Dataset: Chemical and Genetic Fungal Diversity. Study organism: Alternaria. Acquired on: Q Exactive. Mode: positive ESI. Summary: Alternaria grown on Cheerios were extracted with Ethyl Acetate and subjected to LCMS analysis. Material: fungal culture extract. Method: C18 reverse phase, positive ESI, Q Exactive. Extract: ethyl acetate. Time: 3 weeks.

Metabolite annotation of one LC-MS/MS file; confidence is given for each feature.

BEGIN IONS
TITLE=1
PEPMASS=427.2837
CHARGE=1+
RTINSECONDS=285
67.0542 34 C5H7+
85.0645 20 C5H9O+
95.0489 100 C6H7O+
113.0594 16 C6H9O2+
257.1162 25 C16H17O3+ (loss of C11H22O)
269.1892 18 C19H25O+ (loss of C8H14O3)
297.2202 29 C21H29O+ (loss of C6H10O3)
299.1267 43 C18H19O4+ (loss of C9H20)
397.2723 79 C26H37O3+ (loss of CH2O)
409.2723 34 C27H37O3+ (loss of H2O)
END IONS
The ion is C27H39O4+.

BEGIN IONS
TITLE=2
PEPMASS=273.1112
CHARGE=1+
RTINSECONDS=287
81.0697 65 C6H9+ (loss of C10H8O4)
105.0696 13 C8H9+ (loss of C8H8O4)
156.0804 12
177.0541 53 C10H9O3+ (loss of C6H8O)
189.0542 32 C11H9O3+ (loss of C5H8O)
193.0491 65 C10H9O4+ (loss of C6H8)
205.0490 49 C11H9O4+ (loss of C5H8)
227.1054 15 C15H15O2+ (loss of CH2O2)
245.1165 69 C15H17O3+ (loss of CO)
273.1114 100 C16H17O4+ (precursor)
END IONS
The ion is C16H17O4+.

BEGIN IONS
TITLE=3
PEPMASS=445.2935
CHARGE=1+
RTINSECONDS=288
67.0542 18 C5H7+
95.0489 64 C6H7O+
97.0645 58 C6H9O+
109.0645 30 C7H9O+
267.1736 20 C19H23O+ (loss of C8H18O4)
285.1839 20 C19H25O2+ (loss of C8H16O3)
397.2722 25 C26H37O3+ (loss of CH4O2)
409.2717 30 C27H37O3+ (loss of 2 H2O)
427.2822 30 C27H39O4+ (loss of H2O)
445.2934 100 C27H41O5+ (precursor)
END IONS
The ion is C27H41O5+.

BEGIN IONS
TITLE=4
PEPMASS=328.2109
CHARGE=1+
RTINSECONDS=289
81.0697 22 C6H9+
86.0598 10 C4H8NO+
95.0853 33 C7H11+
137.1322 100 C10H17+ (loss of C7H13NO5)
144.0804 34 C10H10N+ (loss of C7H20O5)
165.1270 15 C11H17O+ (loss of C6H13NO4)
212.1428 9 C15H18N+ (loss of C2H12O5)
243.1584 12 C13H23O4+ (loss of C4H7NO)
261.1227 8
328.2108 22 C17H30NO5+ (precursor)
END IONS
The ion is C17H30NO5+.

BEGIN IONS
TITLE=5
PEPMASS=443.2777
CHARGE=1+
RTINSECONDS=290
67.0542 18 C5H7+
85.0646 18 C5H9O+
95.0489 58 C6H7O+
113.0594 17 C6H9O2+
265.1580 23 C19H21O+ (loss of C8H18O4)
283.1685 24 C19H23O2+ (loss of C8H16O3)
367.2256 16 C24H31O3+ (loss of C3H8O2)
407.2564 20 C27H35O3+ (loss of 2 H2O)
425.2671 23 C27H37O4+ (loss of H2O)
443.2777 100 C27H39O5+ (precursor)
END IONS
The ion is C27H39O5+.

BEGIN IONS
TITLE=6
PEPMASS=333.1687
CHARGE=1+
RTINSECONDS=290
95.0489 31 C6H7O+
203.1060 100 C13H15O2+ (loss of C6H10O3)
204.1094 8
217.1216 11 C14H17O2+ (loss of C5H8O3)
221.0802 15 C12H13O4+ (loss of C7H12O)
245.1165 61 C15H17O3+ (loss of C4H8O2)
247.0957 28 C14H15O4+ (loss of C5H10O)
265.1063 9 C14H17O5+ (loss of C5H8)
315.1575 11 C19H23O4+ (loss of H2O)
333.1685 15 C19H25O5+ (precursor)
END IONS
The ion is C19H25O5+.

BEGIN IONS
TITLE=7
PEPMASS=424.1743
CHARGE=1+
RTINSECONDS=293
67.0542 19 C5H7+
95.0489 100 C6H7O+
156.0803 8 C11H10N+
222.1271 11 C16H16N+
250.1219 30 C17H16NO+ (loss of C7H10O5)
268.0961 21 C16H14NO3+ (loss of C8H12O3)
278.1169 11 C18H16NO2+ (loss of C6H10O4)
296.1272 28 C18H18NO3+ (loss of C6H8O3)
314.1014 11 C17H16NO5+ (loss of C7H10O)
378.1695 5 C23H24NO4+ (loss of CH2O2)
END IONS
The ion is C24H26NO6+.

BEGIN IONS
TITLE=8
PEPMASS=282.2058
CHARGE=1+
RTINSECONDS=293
67.0542 7 C5H7+
84.0806 97 C5H10N+ (loss of C11H18O3)
85.0645 11 C5H9O+ (loss of C11H19NO2)
97.1009 9 C7H13+ (loss of C9H15NO3)
102.0911 100 C5H12NO+ (loss of C11H16O2)
125.0958 12 C8H13O+ (loss of C8H15NO2)
128.0703 36 C6H10NO2+ (loss of C10H18O)
140.1066 13 C8H14NO+ (loss of C8H14O2)
264.1951 38 C16H26NO2+ (loss of H2O)
282.2054 76 C16H28NO3+ (precursor)
END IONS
Ion C16H28NO3+, likely [M+H]+ of C16H27NO3; structure open. Likely class: Pyrrolidines.
Ranked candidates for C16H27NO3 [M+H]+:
0.25 CC=CCCCCC(=O)C(C)C(=O)N1CCCC1CO
0.75 not listed

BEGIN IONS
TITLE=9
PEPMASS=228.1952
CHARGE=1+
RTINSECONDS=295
67.0542 27 C5H7+ (loss of C8H19NO2)
69.0698 20 C5H9+ (loss of C8H17NO2)
81.0697 39 C6H9+ (loss of C7H17NO2)
83.0853 46 C6H11+ (loss of C7H15NO2)
95.0853 100 C7H11+ (loss of C6H15NO2)
97.1009 33 C7H13+ (loss of C6H13NO2)
109.1009 69 C8H13+ (loss of C5H13NO2)
133.1008 20 C10H13+ (loss of C3H13NO2)
175.1476 67 C13H19+ (loss of 2 H2O + NH3)
193.1582 35 C13H21O+ (loss of H2O + NH3)
END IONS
The ion is C13H26NO2+. Likely class: Fatty Acyls.

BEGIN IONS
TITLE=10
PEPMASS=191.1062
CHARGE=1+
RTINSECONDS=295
121.1008 10 C9H13+ (loss of C3H2O2)
131.0852 4 C10H11+ (loss of C2H4O2)
135.0801 3 C9H11O+ (loss of C3H4O)
145.1008 13 C11H13+ (loss of CH2O2)
149.0956 6 C10H13O+ (loss of C2H2O)
163.0749 4 C10H11O2+ (loss of C2H4)
163.1112 19 C11H15O+ (loss of CO)
173.0956 15 C12H13O+ (loss of H2O)
174.0543 4
191.1059 100 C12H15O2+ (precursor)
END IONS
The ion is C12H15O2+.

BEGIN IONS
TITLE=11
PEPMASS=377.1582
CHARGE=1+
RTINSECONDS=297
67.0542 27 C5H7+
95.0489 100 C6H7O+
129.0542 4 C6H9O3+
137.0594 18 C8H9O2+
181.0490 7 C9H9O4+ (loss of C11H16O3)
193.0855 6 C11H13O3+ (loss of C9H12O4)
231.1010 7 C14H15O3+ (loss of C6H10O4)
359.1476 6 C20H23O6+ (loss of H2O)
END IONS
The ion is C20H25O7+.

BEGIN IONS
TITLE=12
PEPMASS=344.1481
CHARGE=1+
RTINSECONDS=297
74.0962 9 C4H12N+
95.0489 7 C6H7O+
163.0385 10 C9H7O3+ (loss of C10H15NO2)
181.0490 4 C9H9O4+ (loss of C10H13NO)
189.0176 6
207.0283 5 C10H7O5+ (loss of C9H15N)
257.1165 10 C16H17O3+ (loss of C3H5NO2)
285.1112 5 C17H17O4+ (loss of C2H5NO)
303.1217 13 C17H19O5+ (loss of C2H3N)
344.1480 100 C19H22NO5+ (precursor)
END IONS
The ion is C19H22NO5+. This ion alone may not settle the call.

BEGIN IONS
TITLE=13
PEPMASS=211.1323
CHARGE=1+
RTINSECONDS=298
57.0700 88 C4H9+ (loss of C8H10O3)
81.0333 100 C5H5O+ (loss of C7H14O2)
83.0853 60 C6H11+ (loss of C6H8O3)
95.0489 60 C6H7O+ (loss of C6H12O2)
123.0437 56 C7H7O2+ (loss of C5H12O)
156.0803 83
165.0542 46
170.0809 56
193.1219 92 C12H17O2+ (loss of H2O)
211.1327 46 C12H19O3+ (precursor)
END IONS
The ion is C12H19O3+.

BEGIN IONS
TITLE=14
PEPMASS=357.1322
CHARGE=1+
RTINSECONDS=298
67.0542 21 C5H7+
95.0489 67 C6H7O+
109.0281 50 C6H5O2+
293.1161 94 C19H17O3+ (loss of CH2O2 + H2O)
295.1314 28 C19H19O3+ (loss of CH2O3)
311.1265 80 C19H19O4+ (loss of CH2O2)
321.1110 100 C20H17O4+ (loss of 2 H2O)
327.1326 24
339.1216 80 C20H19O5+ (loss of H2O)
357.1322 76 C20H21O6+ (precursor)
END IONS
The ion is C20H21O6+.

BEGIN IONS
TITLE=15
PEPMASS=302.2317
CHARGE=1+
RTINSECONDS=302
69.0698 52 C5H9+
86.0598 96 C4H8NO+
95.0489 43 C6H7O+
97.1009 25 C7H13+
104.0703 55 C4H10NO2+ (loss of C12H22O2)
111.0801 36 C7H11O+ (loss of C9H21NO3)
130.0495 22 C5H8NO3+ (loss of C11H24O)
181.1581 24 C12H21O+ (loss of C4H11NO3)
284.2212 100 C16H30NO3+ (loss of H2O)
302.2315 23 C16H32NO4+ (precursor)
END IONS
Ion C16H32NO4+, likely [M+H]+ of C16H31NO4; structure open. Likely class: Carboxylic acids and derivatives.

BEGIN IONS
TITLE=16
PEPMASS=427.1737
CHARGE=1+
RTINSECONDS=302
67.0542 24 C5H7+
83.0125 6 C4H3O2+
95.0489 100 C6H7O+
179.0697 13 C10H11O3+
207.0645 6 C11H11O4+
217.0853 14 C13H13O3+
231.0646 14 C13H11O4+ (loss of C11H16O3)
281.1163 42 C18H17O3+ (loss of C6H10O4)
299.1261 10 C18H19O4+ (loss of C6H8O3)
427.1718 6 C24H27O7+ (precursor)
END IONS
Ion C24H27O7+, likely [M+H]+ of C24H26O7; structure open.

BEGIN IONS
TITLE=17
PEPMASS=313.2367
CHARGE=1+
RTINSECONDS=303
67.0542 25 C5H7+
71.0854 37 C5H11+
81.0697 21 C6H9+
95.0489 21 C6H7O+
99.0802 43 C6H11O+
141.1270 60 C9H17O+ (loss of C9H16O3)
169.1217 28 C10H17O2+ (loss of C8H16O2)
273.1090 65
277.2154 61 C18H29O2+ (loss of 2 H2O)
295.2259 100 C18H31O3+ (loss of H2O)
END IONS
The ion is C18H33O4+.

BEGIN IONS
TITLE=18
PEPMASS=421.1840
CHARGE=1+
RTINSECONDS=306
95.0489 10 C6H7O+
121.0645 8 C8H9O+
153.0542 58 C8H9O3+
163.0748 8 C10H11O2+
207.1374 4 C13H19O2+
245.1167 4 C15H17O3+ (loss of C7H12O5)
247.1320 4 C15H19O3+ (loss of C7H10O5)
251.1269 4 C14H19O4+ (loss of C8H10O4)
275.1270 33 C16H19O4+ (loss of C6H10O4)
421.1843 100 C22H29O8+ (precursor)
END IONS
Ion C22H29O8+, likely [M+H]+ of C22H28O8; structure open.
Ranked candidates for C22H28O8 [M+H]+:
0.14 Emerone A, Cc1oc(=O)c2c(c1C)OC1(C)C(O)C(=O)C3(O)C(C)(C)C(=O)CC3(O)C(C)C1C2
0.09 Aspertetranone C, Cc1oc(=O)c2c(c1C)OC1(C)C(C2)C(C)C2(O)CC(=O)C(C)(C)C(=O)C2(O)C1O
0.77 not listed

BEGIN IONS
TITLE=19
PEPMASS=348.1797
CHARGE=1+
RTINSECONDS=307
113.0593 5 C6H9O2+
153.0542 9 C8H9O3+ (loss of C11H17NO2)
168.0775 15 C9H12O3+•
180.0649 7 C9H10NO3+ (loss of C10H16O2)
181.0726 10 C9H11NO3+•
183.0884 4
207.0883 7
238.1066 100 C12H16NO4+ (loss of C7H10O)
239.1100 8
END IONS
The ion is C19H26NO5+.

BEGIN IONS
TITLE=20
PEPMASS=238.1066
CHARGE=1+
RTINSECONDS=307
84.0441 7 C4H6NO+ (loss of C8H10O3)
153.0541 38 C8H9O3+ (loss of C4H7NO)
166.0494 15 C8H8NO3+ (loss of C4H8O)
168.0775 72 C9H12O3+•
180.0649 30 C9H10NO3+ (loss of C3H6O)
181.0726 43 C9H11NO3+•
196.0963 12 C10H14NO3+ (loss of C2H2O)
198.1119 14
207.0883 24 C11H13NO3+•
238.1066 100 C12H16NO4+ (precursor)
END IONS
The ion is C12H16NO4+.

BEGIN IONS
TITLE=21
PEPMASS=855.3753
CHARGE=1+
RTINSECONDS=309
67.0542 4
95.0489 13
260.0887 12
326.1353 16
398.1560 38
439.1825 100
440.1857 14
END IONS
Unassigned.

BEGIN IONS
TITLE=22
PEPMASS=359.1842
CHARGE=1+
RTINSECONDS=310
62.0601 5
67.0542 32 C5H7+
95.0489 100 C6H7O+
96.0522 6
137.0594 7 C8H9O2+
162.1272 6
328.1169 13
329.1198 5
343.1407 5
359.1859 38 C21H27O5+ (precursor)
END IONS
The ion is C21H27O5+.

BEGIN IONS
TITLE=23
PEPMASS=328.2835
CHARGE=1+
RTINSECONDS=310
67.0542 15 C5H7+
69.0698 18 C5H9+
81.0697 9 C6H9+
93.0697 9 C7H9+
95.0489 36 C6H7O+
104.0704 9 C4H10NO2+
292.2626 100 C19H34NO+ (loss of 2 H2O)
293.2659 12
310.2729 24 C19H36NO2+ (loss of H2O)
328.2852 13 C19H38NO3+ (precursor)
END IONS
Ion C19H38NO3+, likely [M+H]+ of C19H37NO3; structure open.

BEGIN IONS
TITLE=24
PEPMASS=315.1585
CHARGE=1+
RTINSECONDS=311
83.0489 29 C5H7O+
95.0853 14 C7H11+
139.0386 100 C7H7O3+ (loss of C12H16O)
143.0851 33 C11H11+ (loss of C8H12O4)
151.0749 17 C9H11O2+ (loss of C10H12O2)
167.0699 20 C9H11O3+ (loss of C10H12O)
179.0700 14 C10H11O3+ (loss of C9H12O)
193.0854 25 C11H13O3+ (loss of C8H10O)
297.1476 24 C19H21O3+ (loss of H2O)
315.1581 34 C19H23O4+ (precursor)
END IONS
The ion is C19H23O4+.

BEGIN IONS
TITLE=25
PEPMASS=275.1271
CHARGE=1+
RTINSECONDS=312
67.0542 12 C5H7+
95.0489 49 C6H7O+ (loss of C10H12O3)
114.0546 20
148.0753 8
175.0748 9 C11H11O2+ (loss of C5H8O2)
193.0854 19 C11H13O3+ (loss of C5H6O)
229.1216 9 C15H17O2+ (loss of CH2O2)
233.0801 6 C13H13O4+ (loss of C3H6)
257.0798 10
275.1269 100 C16H19O4+ (precursor)
END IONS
The ion is C16H19O4+.

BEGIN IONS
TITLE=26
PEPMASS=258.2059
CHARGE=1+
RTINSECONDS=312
57.0700 44 C4H9+
71.0854 60 C5H11+ (loss of C9H17NO3)
85.1010 60 C6H13+ (loss of C8H15NO3)
90.0547 100 C3H8NO2+ (loss of C11H20O)
95.0853 34 C7H11+ (loss of C7H17NO3)
139.0387 25
151.1477 58 C11H19+ (loss of C3H9NO3)
167.0699 19
240.1952 23 C14H26NO2+ (loss of H2O)
258.2057 21 C14H28NO3+ (precursor)
END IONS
Ion C14H28NO3+, likely [M+H]+ of C14H27NO3; structure open.

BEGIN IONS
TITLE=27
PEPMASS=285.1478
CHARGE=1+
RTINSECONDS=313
83.0489 22 C5H7O+
91.0540 10 C7H7+ (loss of C11H14O3)
107.0853 13 C8H11+ (loss of C10H10O3)
119.0852 17 C9H11+ (loss of C9H10O3)
131.0852 51 C10H11+ (loss of C8H10O3)
139.0386 66 C7H7O3+ (loss of C11H14)
151.0749 11 C9H11O2+ (loss of C9H10O)
167.0698 10 C9H11O3+ (loss of C9H10)
191.0697 17 C11H11O3+ (loss of C7H10)
285.1470 100 C18H21O3+ (precursor)
END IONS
The ion is C18H21O3+.

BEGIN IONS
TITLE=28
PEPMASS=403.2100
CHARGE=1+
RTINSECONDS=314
71.0490 21 C4H7O+
89.0594 40
95.0489 23
139.0386 100 C7H7O3+
143.0851 35 C11H11+
285.1477 30 C18H21O3+ (loss of C5H10O3)
297.1475 43 C19H21O3+ (loss of C4H10O3)
304.0487 73
315.1579 23 C19H23O4+ (loss of C4H8O2)
403.2104 73 C23H31O6+ (precursor)
END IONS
[M+H]+, C23H30O6, COc1cc(=O)oc(C=CC=CC=CC(C)=CC2(C)OC(C)C(C)(O)C2O)c1C, Citreoviridin [level 2] The spectrum does not separate it from Citreoviridin 1b (COc1cc(C=CC=CC=CC(C)=CC2(C)OC(C)C(C)(O)C2O)oc(=O)c1C). Belongs to Organoheterocyclic compounds / Pyrans.

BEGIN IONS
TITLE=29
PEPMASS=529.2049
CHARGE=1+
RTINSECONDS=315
67.0542 23 C5H7+
95.0489 100 C6H7O+
181.0490 7 C9H9O4+
189.0905 28 C12H13O2+
205.0854 8 C12H13O3+
233.1165 9 C14H17O3+
235.1320 18 C14H19O3+
249.1113 11 C14H17O4+
263.1270 16 C15H19O4+
281.1372 38 C15H21O5+
END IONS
The ion is C28H33O10+. Likely class: Organooxygen compounds.

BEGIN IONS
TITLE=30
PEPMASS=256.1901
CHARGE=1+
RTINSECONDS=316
57.0700 10 C4H9+ (loss of C10H17NO3)
69.0697 13 C5H9+ (loss of C9H17NO3)
73.0646 13 C4H9O+ (loss of C10H17NO2)
83.0852 49 C6H11+ (loss of C8H15NO3)
95.0852 18 C7H11+ (loss of C7H15NO3)
97.0645 11 C6H9O+ (loss of C8H17NO2)
111.0801 14 C7H11O+ (loss of C7H15NO2)
149.1320 17 C11H17+ (loss of C3H9NO3)
167.1425 100 C11H19O+ (loss of C3H7NO2)
256.1899 15 C14H26NO3+ (precursor)
END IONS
The ion is C14H26NO3+.

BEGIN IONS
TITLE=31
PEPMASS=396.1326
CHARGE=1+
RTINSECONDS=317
95.0489 40
105.0332 27 C7H5O+
120.0804 67 C8H10N+
233.0703 16 C15H9N2O+ (loss of C9H9NO2)
249.0651 50 C15H9N2O2+ (loss of C9H9NO)
278.0915 100 C16H12N3O2+ (loss of C8H6O)
311.1167 25 C21H15N2O+ (loss of C3H3NO2)
337.0956 20 C22H13N2O2+ (loss of C2H5NO)
339.1115 44 C22H15N2O2+ (loss of C2H3NO)
396.1324 33 C24H18N3O3+ (precursor)
END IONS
[M+H]+ of C24H17N3O3. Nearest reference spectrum 6'-methyl-3-phenylspiro[oxirane-2,7'-quinazolino[3,2-a][1,4]benzodiazepine]-5',13'-dione, CN1C(=O)c2ccccc2-n2c(nc3ccccc3c2=O)C12OC2c1ccccc1; the fit is partial, so an isomer is as likely. Compound class: Organoheterocyclic compounds / Pyrimidodiazepines.

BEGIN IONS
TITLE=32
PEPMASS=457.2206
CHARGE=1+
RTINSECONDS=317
67.0542 26 C5H7+
95.0489 100 C6H7O+
110.0962 11
215.1059 10 C14H15O2+
217.0858 13 C13H13O3+
217.1213 17 C14H17O2+
311.1631 30 C20H23O3+ (loss of C6H10O4)
327.1585 11 C20H23O4+ (loss of C6H10O3)
371.1476 19 C21H23O6+ (loss of C5H10O)
439.2128 21
END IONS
The ion is C26H33O7+.

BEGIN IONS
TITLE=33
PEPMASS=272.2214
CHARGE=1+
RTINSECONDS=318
57.0700 34 C4H9+
71.0854 46 C5H11+
81.0697 14 C6H9+ (loss of C9H21NO3)
85.1010 45 C6H13+ (loss of C9H17NO3)
86.0598 100 C4H8NO+ (loss of C11H22O2)
87.0438 12 C4H7O2+ (loss of C11H23NO)
95.0853 29 C7H11+ (loss of C8H19NO3)
104.0703 69 C4H10NO2+ (loss of C11H20O)
151.1477 43 C11H19+ (loss of C4H11NO3)
272.2213 23 C15H30NO3+ (precursor)
END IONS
Ion C15H30NO3+, likely [M+H]+ of C15H29NO3; structure open. Likely class: Carboxylic acids and derivatives.

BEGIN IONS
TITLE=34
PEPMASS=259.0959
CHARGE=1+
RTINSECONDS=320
204.0776 7 C12H12O3+•
213.0905 3 C14H13O2+ (loss of CH2O2)
217.0854 2 C13H13O3+ (loss of C2H2O)
226.0618 2 C14H10O3+•
226.1792 1
231.0647 2 C13H11O4+ (loss of C2H4)
241.0852 15 C15H13O3+ (loss of H2O)
242.0883 1
244.0723 5 C14H12O4+•
259.0957 100 C15H15O4+ (precursor)
END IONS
Ion C15H15O4+, likely [M+H]+ of C15H14O4; structure open.

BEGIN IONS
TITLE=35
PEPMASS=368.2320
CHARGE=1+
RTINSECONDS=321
69.0698 8 C5H9+
120.0804 7
130.0648 97 C9H8N+
132.0804 6
144.0804 23
198.1272 100 C14H16N+ (loss of C8H14N2O2)
199.1306 9
249.0652 14
300.1697 23 C17H22N3O2+ (loss of C5H8)
312.1697 23 C18H22N3O2+ (loss of C4H8)
END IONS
Level 3: related to the [M+H]+ ion of Tryprostatin B, CC(C)=CCc1[nH]c2ccccc2c1CC1NC(=O)C2CCCN2C1=O, with +CH4 (+16.0313 Da). So [M+H]+ of C22H29N3O2. The link is tentative.

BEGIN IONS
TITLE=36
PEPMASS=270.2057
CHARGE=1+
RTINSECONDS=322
69.0698 19 C5H9+
73.0646 17 C4H9O+ (loss of C11H19NO2)
83.0853 66 C6H11+ (loss of C9H17NO3)
86.0598 24 C4H8NO+ (loss of C11H20O2)
95.0853 24 C7H11+ (loss of C8H17NO3)
97.0646 15 C6H9O+ (loss of C9H19NO2)
111.0801 18 C7H11O+ (loss of C8H17NO2)
149.1321 20 C11H17+ (loss of C4H11NO3)
167.1425 100 C11H19O+ (loss of C4H9NO2)
270.2056 17 C15H28NO3+ (precursor)
END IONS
The ion is C15H28NO3+.

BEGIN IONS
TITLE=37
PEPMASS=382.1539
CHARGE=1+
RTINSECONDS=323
134.0960 25 C9H12N+
234.0780 7 C15H10N2O+•
249.0651 52 C15H9N2O2+ (loss of C9H11N)
250.0688 6
291.0992 5 C17H13N3O2+•
307.1217 6 C22H15N2+ (loss of C2H5NO2)
323.1166 23 C22H15N2O+ (loss of C2H5NO)
324.1199 4
351.1115 25 C23H15N2O2+ (loss of CH5N)
382.1534 100 C24H20N3O2+ (precursor)
END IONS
[M+H]+ of C24H19N3O2. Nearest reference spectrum Benzomalvin-A, CN1C(=O)c2ccccc2-n2c(nc3ccccc3c2=O)C1Cc1ccccc1; the fit is partial, so an isomer is as likely. Compound class: Organoheterocyclic compounds > Pyrimidodiazepines.

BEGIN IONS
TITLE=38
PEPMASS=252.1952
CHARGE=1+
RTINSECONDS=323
70.0650 57 C4H8N+ (loss of C11H18O2)
81.0697 22 C6H9+ (loss of C9H17NO2)
95.0853 27 C7H11+ (loss of C8H15NO2)
96.0441 100 C5H6NO+ (loss of C10H20O)
107.0852 13
109.1009 36 C8H13+ (loss of C7H13NO2)
137.1322 16 C10H17+ (loss of C5H9NO2)
147.1164 20
234.1846 89 C15H24NO+ (loss of H2O)
252.1951 41 C15H26NO2+ (precursor)
END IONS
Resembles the [M+H-H2O]+ spectrum of *N1C=CCC1 with * = one 11:1;O3 acyl chain (m/z 266.1751); the precursor differs by +H2 -O. Ion formula C15H26NO2+. The link is tentative.
